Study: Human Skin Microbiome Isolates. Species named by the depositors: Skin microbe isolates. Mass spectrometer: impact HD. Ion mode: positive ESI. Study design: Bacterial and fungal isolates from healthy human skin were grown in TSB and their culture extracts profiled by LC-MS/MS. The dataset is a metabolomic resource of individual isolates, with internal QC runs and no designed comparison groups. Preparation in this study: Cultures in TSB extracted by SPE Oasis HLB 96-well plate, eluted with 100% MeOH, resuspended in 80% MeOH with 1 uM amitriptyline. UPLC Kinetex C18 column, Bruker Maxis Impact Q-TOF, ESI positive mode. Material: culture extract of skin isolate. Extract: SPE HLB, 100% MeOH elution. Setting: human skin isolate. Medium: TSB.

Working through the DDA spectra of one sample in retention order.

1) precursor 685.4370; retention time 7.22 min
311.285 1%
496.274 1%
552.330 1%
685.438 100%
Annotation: Tris(2,4-di-tert-butylphenyl)phosphate, CC(C)(C)c1ccc(OP(=O)(Oc2ccc(C(C)(C)C)cc2C(C)(C)C)Oc2ccc(C(C)(C)C)cc2C(C)(C)C)c(C(C)(C)C)c1; C42H63O4P, [M+Na]+. No standard was run. Class: Organic phosphoric acids and derivatives. Another ion of the same compound would help confirm this.
Assigned peaks: 496.274 C30H41O4P+•; 685.438 C42H63NaO4P+ precursor

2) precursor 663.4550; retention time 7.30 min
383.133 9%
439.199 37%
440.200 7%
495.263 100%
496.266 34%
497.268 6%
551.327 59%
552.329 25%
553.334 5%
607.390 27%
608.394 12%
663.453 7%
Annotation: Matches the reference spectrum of Tris(2,4-di-tert-butylphenyl)phosphate. Formula C42H63O4P, ion [M+H]+, structure CC(C)(C)c1ccc(OP(=O)(Oc2ccc(C(C)(C)C)cc2C(C)(C)C)Oc2ccc(C(C)(C)C)cc2C(C)(C)C)c(C(C)(C)C)c1.
Assigned peaks: 551.327 C34H48O4P+; 607.390 C38H56O4P+ loss of C4H8; 663.453 C42H64O4P+ precursor

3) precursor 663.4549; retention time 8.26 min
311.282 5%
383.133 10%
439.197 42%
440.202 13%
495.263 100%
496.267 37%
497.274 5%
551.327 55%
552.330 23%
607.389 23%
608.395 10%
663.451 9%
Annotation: Tris(2,4-di-tert-butylphenyl)phosphate, C42H63O4P, [M+H]+, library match (level 2). SMILES CC(C)(C)c1ccc(OP(=O)(Oc2ccc(C(C)(C)C)cc2C(C)(C)C)Oc2ccc(C(C)(C)C)cc2C(C)(C)C)c(C(C)(C)C)c1.
Assigned peaks: 551.327 C34H48O4P+; 607.389 C38H56O4P+ loss of C4H8; 663.451 C42H64O4P+ precursor

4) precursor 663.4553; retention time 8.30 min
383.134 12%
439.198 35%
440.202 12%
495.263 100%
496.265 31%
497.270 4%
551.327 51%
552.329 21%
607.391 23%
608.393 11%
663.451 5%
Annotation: Neutral formula C42H63O4P ([M+H]+); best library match Tris(2,4-di-tert-butylphenyl)phosphate, SMILES CC(C)(C)c1ccc(OP(=O)(Oc2ccc(C(C)(C)C)cc2C(C)(C)C)Oc2ccc(C(C)(C)C)cc2C(C)(C)C)c(C(C)(C)C)c1.
Assigned peaks: 551.327 C34H48O4P+; 607.391 C38H56O4P+ loss of C4H8; 663.451 C42H64O4P+ precursor
